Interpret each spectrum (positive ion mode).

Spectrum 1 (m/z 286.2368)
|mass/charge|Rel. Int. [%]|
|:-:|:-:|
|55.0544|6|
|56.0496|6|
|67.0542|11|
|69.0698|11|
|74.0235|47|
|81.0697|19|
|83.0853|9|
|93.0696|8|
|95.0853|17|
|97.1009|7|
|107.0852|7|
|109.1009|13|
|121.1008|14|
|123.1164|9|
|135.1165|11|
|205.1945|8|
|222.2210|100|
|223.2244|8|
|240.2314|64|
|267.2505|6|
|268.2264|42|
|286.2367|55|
Likely formula C16H31NO3 ([M+H]+, ion C16H32NO3+). Elutes at 299 s.
Annotated peaks: 55.0544 C4H7+ | 56.0496 C3H6N+ | 67.0542 C5H7+ | 69.0698 C5H9+ | 74.0235 C2H4NO2+ | 81.0697 C6H9+ | 83.0853 C6H11+ | 93.0696 C7H9+ | 95.0853 C7H11+ | 97.1009 C7H13+ | 107.0852 C8H11+ | 109.1009 C8H13+ | 123.1164 C9H15+ | 135.1165 C10H15+ | 205.1945 C15H25+ | 222.2210 C15H28N+ | 240.2314 C15H30NO+ | 268.2264 C16H30NO2+ | 286.2367 C16H32NO3+ precursor

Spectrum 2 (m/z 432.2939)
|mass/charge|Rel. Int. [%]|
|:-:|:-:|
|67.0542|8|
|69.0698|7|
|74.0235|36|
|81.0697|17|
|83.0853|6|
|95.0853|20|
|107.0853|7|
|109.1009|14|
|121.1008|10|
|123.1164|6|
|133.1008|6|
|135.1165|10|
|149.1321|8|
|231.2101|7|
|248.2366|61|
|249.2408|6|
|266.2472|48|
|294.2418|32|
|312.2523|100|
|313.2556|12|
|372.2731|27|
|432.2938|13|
Likely formula C22H41NO7 ([M+H]+, ion C22H42NO7+). Elutes at 299 s.
Annotated peaks: 67.0542 C5H7+ | 69.0698 C5H9+ | 74.0235 C2H4NO2+ | 81.0697 C6H9+ | 83.0853 C6H11+ | 95.0853 C7H11+ | 107.0853 C8H11+ | 109.1009 C8H13+ | 123.1164 C9H15+ | 133.1008 C10H13+ | 135.1165 C10H15+ | 149.1321 C11H17+ | 231.2101 C17H27+ | 248.2366 C17H30N+ | 266.2472 C17H32NO+ | 294.2418 C18H32NO2+ | 312.2523 C18H34NO3+ | 372.2731 C20H38NO5+ | 432.2938 C22H42NO7+ precursor

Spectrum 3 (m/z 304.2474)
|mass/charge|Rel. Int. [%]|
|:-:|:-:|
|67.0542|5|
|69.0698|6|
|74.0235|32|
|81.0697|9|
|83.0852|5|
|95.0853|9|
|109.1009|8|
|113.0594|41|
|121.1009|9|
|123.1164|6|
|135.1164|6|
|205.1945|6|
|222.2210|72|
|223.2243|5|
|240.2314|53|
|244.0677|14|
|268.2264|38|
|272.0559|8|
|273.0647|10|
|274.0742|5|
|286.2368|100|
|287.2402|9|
Likely formula C16H33NO4 ([M+H]+, ion C16H34NO4+). Elutes at 256 s.
Annotated peaks: 67.0542 C5H7+ | 69.0698 C5H9+ | 74.0235 C2H4NO2+ | 81.0697 C6H9+ | 83.0852 C6H11+ | 95.0853 C7H11+ | 109.1009 C8H13+ | 113.0594 C6H9O2+ | 123.1164 C9H15+ | 135.1164 C10H15+ | 205.1945 C15H25+ | 222.2210 C15H28N+ | 240.2314 C15H30NO+ | 268.2264 C16H30NO2+ | 286.2368 C16H32NO3+

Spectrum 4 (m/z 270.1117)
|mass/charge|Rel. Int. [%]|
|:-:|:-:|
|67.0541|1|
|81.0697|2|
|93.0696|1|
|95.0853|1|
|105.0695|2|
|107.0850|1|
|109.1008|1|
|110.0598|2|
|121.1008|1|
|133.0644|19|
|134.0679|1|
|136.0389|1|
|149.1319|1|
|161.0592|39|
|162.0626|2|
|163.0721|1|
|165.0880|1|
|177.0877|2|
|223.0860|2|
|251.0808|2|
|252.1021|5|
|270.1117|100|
Likely formula C16H15NO3 ([M+H]+, ion C16H16NO3+). Elutes at 269 s.
Annotated peaks: 81.0697 C6H9+ | 105.0695 C8H9+ | 110.0598 C6H8NO+ | 133.0644 C9H9O+ | 161.0592 C10H9O2+ | 252.1021 C16H14NO2+ | 270.1117 C16H16NO3+ precursor

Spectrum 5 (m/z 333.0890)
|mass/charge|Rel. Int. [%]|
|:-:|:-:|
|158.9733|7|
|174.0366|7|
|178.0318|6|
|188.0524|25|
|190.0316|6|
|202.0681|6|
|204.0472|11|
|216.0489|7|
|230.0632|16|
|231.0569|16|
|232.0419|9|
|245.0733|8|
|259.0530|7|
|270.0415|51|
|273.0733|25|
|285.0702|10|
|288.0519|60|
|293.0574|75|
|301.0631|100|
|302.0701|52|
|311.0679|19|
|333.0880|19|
Likely formula C16H16N2O4S ([M+H]+, ion C16H17N2O4S+). Elutes at 249 s.
Annotated peaks: 158.9733 C5H3O4S+ | 174.0366 C10H8NS+ | 178.0318 C9H8NOS+ | 188.0524 C11H10NS+ | 190.0316 C10H8NOS+ | 202.0681 C12H12NS+ | 204.0472 C11H10NOS+ | 230.0632 C13H12NOS+ | 232.0419 C12H10NO2S+ | 245.0733 C13H13N2OS+ | 259.0530 C13H11N2O2S+ | 293.0574 C13H13N2O4S+ | 301.0631 C15H13N2O3S+ | 302.0701 C15H14N2O3S+• | 333.0880 C16H17N2O4S+ precursor

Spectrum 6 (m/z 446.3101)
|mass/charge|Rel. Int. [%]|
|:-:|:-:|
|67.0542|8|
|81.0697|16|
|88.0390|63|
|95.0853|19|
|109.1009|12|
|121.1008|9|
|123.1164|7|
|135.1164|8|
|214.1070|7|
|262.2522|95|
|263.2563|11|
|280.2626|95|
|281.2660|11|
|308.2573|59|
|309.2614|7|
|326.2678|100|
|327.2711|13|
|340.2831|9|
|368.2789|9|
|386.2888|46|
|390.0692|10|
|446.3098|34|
Likely formula C23H43NO7 ([M+H]+, ion C23H44NO7+). Elutes at 305 s.
Annotated peaks: 67.0542 C5H7+ | 81.0697 C6H9+ | 88.0390 C3H6NO2+ | 95.0853 C7H11+ | 109.1009 C8H13+ | 123.1164 C9H15+ | 135.1164 C10H15+ | 214.1070 C10H16NO4+ | 262.2522 C18H32N+ | 280.2626 C18H34NO+ | 308.2573 C19H34NO2+ | 326.2678 C19H36NO3+ | 340.2831 C20H38NO3+ | 368.2789 C21H38NO4+ | 386.2888 C21H40NO5+ | 446.3098 C23H44NO7+ precursor

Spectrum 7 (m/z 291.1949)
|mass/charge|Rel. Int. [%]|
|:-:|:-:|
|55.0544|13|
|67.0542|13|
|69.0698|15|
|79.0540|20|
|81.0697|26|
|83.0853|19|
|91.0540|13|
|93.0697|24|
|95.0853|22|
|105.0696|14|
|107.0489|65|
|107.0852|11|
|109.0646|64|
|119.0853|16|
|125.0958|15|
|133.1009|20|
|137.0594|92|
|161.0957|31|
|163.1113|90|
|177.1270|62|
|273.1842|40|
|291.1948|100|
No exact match. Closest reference: FA 18:4 ([M+H]+ 277.2162), shifted by +13.9793 (+O -H2). So [M+H]+ of C18H26O3. The link is tentative. Elutes at 310 s.
Annotated peaks: 55.0544 C4H7+ | 67.0542 C5H7+ | 69.0698 C5H9+ | 79.0540 C6H7+ | 81.0697 C6H9+ | 83.0853 C6H11+ | 91.0540 C7H7+ | 93.0697 C7H9+ | 95.0853 C7H11+ | 105.0696 C8H9+ | 107.0489 C7H7O+ | 107.0852 C8H11+ | 109.0646 C7H9O+ | 119.0853 C9H11+ | 133.1009 C10H13+ | 137.0594 C8H9O2+ | 161.0957 C11H13O+ | 163.1113 C11H15O+ | 177.1270 C12H17O+ | 273.1842 C18H25O2+ | 291.1948 C18H27O3+ precursor

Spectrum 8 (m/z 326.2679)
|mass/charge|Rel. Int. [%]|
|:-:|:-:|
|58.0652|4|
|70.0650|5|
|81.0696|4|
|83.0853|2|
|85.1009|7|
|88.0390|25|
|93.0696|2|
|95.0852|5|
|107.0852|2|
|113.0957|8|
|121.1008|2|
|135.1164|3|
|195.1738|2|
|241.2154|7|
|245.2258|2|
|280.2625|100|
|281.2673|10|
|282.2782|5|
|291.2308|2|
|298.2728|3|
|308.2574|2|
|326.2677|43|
The ion is C19H36NO3+. Co-elutes with scan 6, which gives this ion as a fragment: possibly formed in the source. Elutes at 306 s.
Annotated peaks: 58.0652 C3H8N+ | 70.0650 C4H8N+ | 85.1009 C6H13+ | 88.0390 C3H6NO2+ | 95.0852 C7H11+ | 113.0957 C7H13O+ | 241.2154 C15H29O2+ | 280.2625 C18H34NO+ | 282.2782 C18H36NO+ | 326.2677 C19H36NO3+ precursor

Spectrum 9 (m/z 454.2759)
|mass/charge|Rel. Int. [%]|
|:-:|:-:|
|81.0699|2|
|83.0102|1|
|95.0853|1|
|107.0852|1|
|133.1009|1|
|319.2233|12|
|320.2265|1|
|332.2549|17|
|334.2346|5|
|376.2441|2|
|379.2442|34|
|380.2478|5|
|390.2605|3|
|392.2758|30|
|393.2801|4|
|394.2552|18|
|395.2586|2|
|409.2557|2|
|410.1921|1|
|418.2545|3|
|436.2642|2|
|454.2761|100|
Likely formula C22H41NO7 ([M+Na]+, ion C22H41NNaO7+). Elutes at 299 s.
Annotated peaks: 81.0699 C6H9+ | 83.0102 C2H4NaO2+ | 95.0853 C7H11+ | 107.0852 C8H11+ | 133.1009 C10H13+ | 319.2233 C18H32NaO3+ | 332.2549 C19H35NNaO2+ | 334.2346 C18H33NNaO3+ | 376.2441 C20H35NNaO4+ | 379.2442 C20H36NaO5+ | 390.2605 C21H37NNaO4+ | 392.2758 C21H39NNaO4+ | 394.2552 C20H37NNaO5+ | 409.2557 C21H38NaO6+ | 454.2761 C22H41NNaO7+ precursor
Possible structures for C22H41NO7 [M+Na]+ (probability): 0.08 Sphingofungin C, CCCCCCC(O)CCCCCCC=CC(OC(C)=O)C(O)C(O)C(N)C(=O)O | 0.04 4-acetyloxy-2-amino-3,5,14-trihydroxyicos-6-enoic acid, CCCCCCC(O)CCCCCCC=CC(O)C(OC(C)=O)C(O)C(N)C(=O)O | 0.88 none of these

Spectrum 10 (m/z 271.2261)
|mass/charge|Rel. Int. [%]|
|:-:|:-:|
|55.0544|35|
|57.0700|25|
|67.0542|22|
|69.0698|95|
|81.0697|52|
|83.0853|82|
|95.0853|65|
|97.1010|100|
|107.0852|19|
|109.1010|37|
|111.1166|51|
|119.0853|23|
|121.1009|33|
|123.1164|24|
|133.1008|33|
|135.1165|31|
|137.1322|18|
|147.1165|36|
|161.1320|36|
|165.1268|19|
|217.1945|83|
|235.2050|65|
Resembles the [M+H]+ spectrum of 16-hydroxypalmitic acid (O=C(O)CCCCCCCCCCCCCCCO, m/z 273.2424); the precursor differs by -H2. Ion C16H31O3+, neutral C16H30O3. Most simply two fewer hydrogens (one more ring or double bond), position undetermined. The scaffold is a hypothesis. Elutes at 283 s.
Annotated peaks: 55.0544 C4H7+ | 57.0700 C4H9+ | 67.0542 C5H7+ | 69.0698 C5H9+ | 81.0697 C6H9+ | 83.0853 C6H11+ | 95.0853 C7H11+ | 97.1010 C7H13+ | 107.0852 C8H11+ | 109.1010 C8H13+ | 111.1166 C8H15+ | 119.0853 C9H11+ | 123.1164 C9H15+ | 133.1008 C10H13+ | 135.1165 C10H15+ | 137.1322 C10H17+ | 147.1165 C11H15+ | 217.1945 C16H25+ | 235.2050 C16H27O+

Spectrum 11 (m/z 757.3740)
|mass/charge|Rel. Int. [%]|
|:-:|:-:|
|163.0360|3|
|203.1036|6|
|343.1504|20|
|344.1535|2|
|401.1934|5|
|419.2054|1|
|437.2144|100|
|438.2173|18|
Unassigned. Elutes at 275 s.

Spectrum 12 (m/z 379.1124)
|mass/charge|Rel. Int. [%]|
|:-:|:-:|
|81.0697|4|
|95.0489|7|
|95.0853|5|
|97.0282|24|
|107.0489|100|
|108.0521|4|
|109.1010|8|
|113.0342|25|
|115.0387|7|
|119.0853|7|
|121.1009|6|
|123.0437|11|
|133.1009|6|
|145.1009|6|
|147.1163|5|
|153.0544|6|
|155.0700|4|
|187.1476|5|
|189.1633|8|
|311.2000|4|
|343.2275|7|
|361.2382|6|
Likely formula C17H18N2O8 ([M+H]+, ion C17H19N2O8+). Elutes at 285 s.
Annotated peaks: 81.0697 C6H9+ | 95.0489 C6H7O+ | 95.0853 C7H11+ | 97.0282 C5H5O2+ | 107.0489 C7H7O+ | 109.1010 C8H13+ | 113.0342 C4H5N2O2+ | 119.0853 C9H11+ | 123.0437 C7H7O2+ | 133.1009 C10H13+ | 145.1009 C11H13+ | 147.1163 C11H15+ | 153.0544 C8H9O3+ | 187.1476 C14H19+

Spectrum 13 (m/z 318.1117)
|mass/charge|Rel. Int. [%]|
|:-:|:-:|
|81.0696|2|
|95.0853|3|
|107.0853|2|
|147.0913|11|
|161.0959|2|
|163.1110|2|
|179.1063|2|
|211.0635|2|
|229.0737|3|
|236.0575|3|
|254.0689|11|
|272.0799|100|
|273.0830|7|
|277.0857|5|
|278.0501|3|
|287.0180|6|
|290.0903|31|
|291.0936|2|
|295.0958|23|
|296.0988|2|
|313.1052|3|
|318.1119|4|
No annotation. Elutes at 281 s.

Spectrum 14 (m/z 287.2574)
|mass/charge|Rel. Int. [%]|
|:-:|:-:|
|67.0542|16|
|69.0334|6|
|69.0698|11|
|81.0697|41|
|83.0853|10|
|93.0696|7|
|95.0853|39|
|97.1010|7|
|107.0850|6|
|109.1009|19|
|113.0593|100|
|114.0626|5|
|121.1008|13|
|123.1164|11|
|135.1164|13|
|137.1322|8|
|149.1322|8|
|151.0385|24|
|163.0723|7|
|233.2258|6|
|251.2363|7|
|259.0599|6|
Likely formula C17H34O3 ([M+H]+, ion C17H35O3+). Likely class: Fatty Acyls. Elutes at 269 s.
Annotated peaks: 67.0542 C5H7+ | 69.0334 C4H5O+ | 69.0698 C5H9+ | 81.0697 C6H9+ | 83.0853 C6H11+ | 93.0696 C7H9+ | 95.0853 C7H11+ | 97.1010 C7H13+ | 107.0850 C8H11+ | 109.1009 C8H13+ | 113.0593 C6H9O2+ | 123.1164 C9H15+ | 135.1164 C10H15+ | 137.1322 C10H17+ | 149.1322 C11H17+ | 233.2258 C17H29+ | 251.2363 C17H31O+
Possible structures for C17H34O3 [M+H]+ (probability): 0.06 methyl 9-hydroxyhexadecanoate, CCCCCCCC(O)CCCCCCCC(=O)OC | 0.05 Methyl 16-hydroxyhexadecanoate, COC(=O)CCCCCCCCCCCCCCCO | 0.89 none of these

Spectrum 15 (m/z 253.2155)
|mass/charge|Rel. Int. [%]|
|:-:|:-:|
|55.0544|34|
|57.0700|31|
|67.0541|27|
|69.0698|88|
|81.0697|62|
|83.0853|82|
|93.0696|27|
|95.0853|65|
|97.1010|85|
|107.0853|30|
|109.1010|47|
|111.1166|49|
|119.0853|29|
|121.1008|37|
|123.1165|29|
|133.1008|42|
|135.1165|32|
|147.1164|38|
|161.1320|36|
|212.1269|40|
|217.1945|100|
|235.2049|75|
The ion is C16H29O2+. Elutes at 283 s.
Annotated peaks: 55.0544 C4H7+ | 57.0700 C4H9+ | 67.0541 C5H7+ | 69.0698 C5H9+ | 81.0697 C6H9+ | 83.0853 C6H11+ | 93.0696 C7H9+ | 95.0853 C7H11+ | 97.1010 C7H13+ | 107.0853 C8H11+ | 109.1010 C8H13+ | 111.1166 C8H15+ | 119.0853 C9H11+ | 123.1165 C9H15+ | 133.1008 C10H13+ | 135.1165 C10H15+ | 217.1945 C16H25+ | 235.2049 C16H27O+

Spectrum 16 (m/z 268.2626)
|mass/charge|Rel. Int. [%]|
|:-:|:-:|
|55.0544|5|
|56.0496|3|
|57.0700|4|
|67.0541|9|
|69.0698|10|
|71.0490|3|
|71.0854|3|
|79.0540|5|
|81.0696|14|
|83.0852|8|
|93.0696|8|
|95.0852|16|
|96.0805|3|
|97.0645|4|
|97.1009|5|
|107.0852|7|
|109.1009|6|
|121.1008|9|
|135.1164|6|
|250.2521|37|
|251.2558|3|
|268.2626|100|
The ion is C17H34NO+. Elutes at 294 s.
Annotated peaks: 55.0544 C4H7+ | 56.0496 C3H6N+ | 57.0700 C4H9+ | 67.0541 C5H7+ | 69.0698 C5H9+ | 71.0490 C4H7O+ | 71.0854 C5H11+ | 79.0540 C6H7+ | 81.0696 C6H9+ | 83.0852 C6H11+ | 93.0696 C7H9+ | 95.0852 C7H11+ | 96.0805 C6H10N+ | 97.0645 C6H9O+ | 97.1009 C7H13+ | 107.0852 C8H11+ | 109.1009 C8H13+ | 135.1164 C10H15+ | 250.2521 C17H32N+ | 268.2626 C17H34NO+ precursor

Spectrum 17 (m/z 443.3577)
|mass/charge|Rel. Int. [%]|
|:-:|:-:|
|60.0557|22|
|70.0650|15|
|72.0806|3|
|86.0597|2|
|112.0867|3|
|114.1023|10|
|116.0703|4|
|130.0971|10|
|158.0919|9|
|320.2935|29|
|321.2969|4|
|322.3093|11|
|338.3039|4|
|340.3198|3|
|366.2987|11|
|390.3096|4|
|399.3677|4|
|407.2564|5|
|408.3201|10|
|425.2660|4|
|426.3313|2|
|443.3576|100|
Likely formula C23H46N4O4 ([M+H]+, ion C23H47N4O4+). Elutes at 287 s.
Annotated peaks: 70.0650 C4H8N+ | 72.0806 C4H10N+ | 86.0597 C4H8NO+ | 112.0867 C5H10N3+ | 114.1023 C5H12N3+ | 116.0703 C5H10NO2+ | 130.0971 C5H12N3O+ | 158.0919 C6H12N3O2+ | 320.2935 C21H38NO+ | 322.3093 C21H40NO+ | 338.3039 C21H40NO2+ | 340.3198 C21H42NO2+ | 366.2987 C22H40NO3+ | 390.3096 C23H40N3O2+ | 399.3677 C22H47N4O2+ | 408.3201 C23H42N3O3+ | 426.3313 C23H44N3O4+ | 443.3576 C23H47N4O4+ precursor
Possible structures for C23H46N4O4 [M+H]+ (probability): 0.12 NC(N)=NCCCC(NCCCCCCCCCCCCCCCCC(=O)O)C(=O)O (in silico) | 0.05 3-hydroxyheptadecanoyl arginine, CCCCCCCCCCCCCCC(O)CC(=O)NC(CCCNC(=N)N)C(=O)O (in silico) | 0.83 none of these

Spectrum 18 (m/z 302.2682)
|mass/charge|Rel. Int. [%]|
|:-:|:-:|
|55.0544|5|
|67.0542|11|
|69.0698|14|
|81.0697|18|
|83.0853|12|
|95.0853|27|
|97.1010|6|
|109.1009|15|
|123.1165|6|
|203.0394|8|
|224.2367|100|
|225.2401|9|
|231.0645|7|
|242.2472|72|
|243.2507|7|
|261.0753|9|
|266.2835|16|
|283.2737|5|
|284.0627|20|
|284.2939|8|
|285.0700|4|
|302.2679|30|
Likely formula C17H35NO3 ([M+H]+, ion C17H36NO3+). Elutes at 310 s.
Annotated peaks: 55.0544 C4H7+ | 67.0542 C5H7+ | 69.0698 C5H9+ | 81.0697 C6H9+ | 83.0853 C6H11+ | 95.0853 C7H11+ | 97.1010 C7H13+ | 109.1009 C8H13+ | 123.1165 C9H15+ | 224.2367 C15H30N+ | 242.2472 C15H32NO+ | 302.2679 C17H36NO3+ precursor

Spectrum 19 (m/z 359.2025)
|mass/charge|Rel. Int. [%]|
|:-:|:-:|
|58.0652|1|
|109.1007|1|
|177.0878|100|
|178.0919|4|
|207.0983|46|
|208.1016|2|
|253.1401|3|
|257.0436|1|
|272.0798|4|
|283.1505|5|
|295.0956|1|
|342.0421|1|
The ion is C14H27N6O5+. Elutes at 273 s.
Annotated peaks: 177.0878 C7H9N6+ | 283.1505 C11H19N6O3+
Possible structures for C14H28N6O6 [M+H-H2O]+ (probability): 0.30 COCN(CO)c1nc(N(COC)COC)nc(N(COC)COC)n1 | 0.70 none of these

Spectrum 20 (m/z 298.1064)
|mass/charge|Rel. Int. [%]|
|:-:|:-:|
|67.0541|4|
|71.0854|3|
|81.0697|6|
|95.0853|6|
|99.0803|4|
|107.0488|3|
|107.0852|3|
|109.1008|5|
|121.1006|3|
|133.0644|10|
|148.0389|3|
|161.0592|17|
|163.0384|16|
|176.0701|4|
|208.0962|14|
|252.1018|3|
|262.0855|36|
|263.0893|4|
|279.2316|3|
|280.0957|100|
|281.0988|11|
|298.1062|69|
Likely formula C17H15NO4 ([M+H]+, ion C17H16NO4+). Elutes at 256 s.
Annotated peaks: 81.0697 C6H9+ | 95.0853 C7H11+ | 133.0644 C9H9O+ | 161.0592 C10H9O2+ | 163.0384 C9H7O3+ | 176.0701 C10H10NO2+ | 262.0855 C17H12NO2+ | 280.0957 C17H14NO3+ | 298.1062 C17H16NO4+ precursor

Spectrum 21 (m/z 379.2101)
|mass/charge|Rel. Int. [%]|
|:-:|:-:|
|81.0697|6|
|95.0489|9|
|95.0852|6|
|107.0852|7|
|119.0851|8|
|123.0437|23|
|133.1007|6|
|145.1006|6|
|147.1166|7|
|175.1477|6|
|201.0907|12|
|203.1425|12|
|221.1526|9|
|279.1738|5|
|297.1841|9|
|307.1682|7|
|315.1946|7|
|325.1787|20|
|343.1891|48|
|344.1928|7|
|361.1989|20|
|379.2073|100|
Not annotated. Elutes at 259 s.

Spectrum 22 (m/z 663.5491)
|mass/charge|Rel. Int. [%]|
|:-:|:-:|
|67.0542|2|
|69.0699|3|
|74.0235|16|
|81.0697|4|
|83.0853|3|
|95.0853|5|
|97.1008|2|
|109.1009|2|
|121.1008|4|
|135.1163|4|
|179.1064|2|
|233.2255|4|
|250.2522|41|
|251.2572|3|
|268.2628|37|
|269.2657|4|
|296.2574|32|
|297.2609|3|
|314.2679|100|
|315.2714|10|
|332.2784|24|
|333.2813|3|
The ion is C36H75N2O8+. Elutes at 294 s.
Annotated peaks: 74.0235 C2H4NO2+ | 95.0853 C7H11+ | 250.2522 C17H32N+ | 268.2628 C17H34NO+ | 296.2574 C18H34NO2+ | 314.2679 C18H36NO3+ | 332.2784 C18H38NO4+

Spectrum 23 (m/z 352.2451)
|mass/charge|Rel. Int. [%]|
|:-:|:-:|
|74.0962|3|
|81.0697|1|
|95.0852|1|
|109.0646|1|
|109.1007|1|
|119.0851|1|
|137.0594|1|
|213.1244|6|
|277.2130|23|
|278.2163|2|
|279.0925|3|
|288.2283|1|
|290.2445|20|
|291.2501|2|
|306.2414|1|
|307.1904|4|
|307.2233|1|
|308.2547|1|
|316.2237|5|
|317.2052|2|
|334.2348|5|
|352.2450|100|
Likely formula C18H35NO4 ([M+Na]+, ion C18H35NNaO4+). Elutes at 298 s.
Annotated peaks: 74.0962 C4H12N+ | 81.0697 C6H9+ | 95.0852 C7H11+ | 137.0594 C8H9O2+ | 277.2130 C16H30NaO2+ | 288.2283 C17H31NNaO+ | 290.2445 C17H33NNaO+ | 308.2547 C17H35NNaO2+ | 334.2348 C18H33NNaO3+ | 352.2450 C18H35NNaO4+ precursor

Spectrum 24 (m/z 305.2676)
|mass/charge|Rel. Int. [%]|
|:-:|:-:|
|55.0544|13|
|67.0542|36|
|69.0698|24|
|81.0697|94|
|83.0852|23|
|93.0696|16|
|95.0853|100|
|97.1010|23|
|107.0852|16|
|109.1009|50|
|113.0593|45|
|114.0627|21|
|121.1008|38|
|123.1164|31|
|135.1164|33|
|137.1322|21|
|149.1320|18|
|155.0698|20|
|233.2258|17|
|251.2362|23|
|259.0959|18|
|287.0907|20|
Likely formula C17H36O4 ([M+H]+, ion C17H37O4+). Elutes at 268 s.
Annotated peaks: 55.0544 C4H7+ | 67.0542 C5H7+ | 69.0698 C5H9+ | 81.0697 C6H9+ | 83.0852 C6H11+ | 93.0696 C7H9+ | 95.0853 C7H11+ | 97.1010 C7H13+ | 107.0852 C8H11+ | 109.1009 C8H13+ | 113.0593 C6H9O2+ | 123.1164 C9H15+ | 135.1164 C10H15+ | 137.1322 C10H17+ | 149.1320 C11H17+ | 233.2258 C17H29+ | 251.2362 C17H31O+

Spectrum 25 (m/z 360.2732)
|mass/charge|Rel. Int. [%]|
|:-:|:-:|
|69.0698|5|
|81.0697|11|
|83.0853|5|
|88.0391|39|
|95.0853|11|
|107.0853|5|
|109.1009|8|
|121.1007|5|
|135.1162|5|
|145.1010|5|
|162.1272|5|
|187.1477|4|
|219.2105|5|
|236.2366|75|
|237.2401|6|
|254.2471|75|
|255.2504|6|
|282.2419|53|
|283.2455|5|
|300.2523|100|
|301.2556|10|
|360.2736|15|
Likely formula C19H37NO5 ([M+H]+, ion C19H38NO5+). Elutes at 307 s.
Annotated peaks: 69.0698 C5H9+ | 81.0697 C6H9+ | 83.0853 C6H11+ | 88.0391 C3H6NO2+ | 95.0853 C7H11+ | 107.0853 C8H11+ | 109.1009 C8H13+ | 135.1162 C10H15+ | 145.1010 C11H13+ | 162.1272 C11H16N+ | 187.1477 C14H19+ | 219.2105 C16H27+ | 236.2366 C16H30N+ | 254.2471 C16H32NO+ | 282.2419 C17H32NO2+ | 300.2523 C17H34NO3+ | 360.2736 C19H38NO5+ precursor

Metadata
Organism: Alternaria
Acquired on: Q Exactive
Preparation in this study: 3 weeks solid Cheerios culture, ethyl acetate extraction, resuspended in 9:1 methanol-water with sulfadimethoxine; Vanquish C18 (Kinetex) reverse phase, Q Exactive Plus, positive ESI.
Material: fungal culture extract
Method: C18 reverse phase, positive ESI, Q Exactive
Extract: ethyl acetate
Time: 3 weeks
Project: Chemical and Genetic Fungal Diversity
Keywords: LCMS, ALTERNARIA
MassIVE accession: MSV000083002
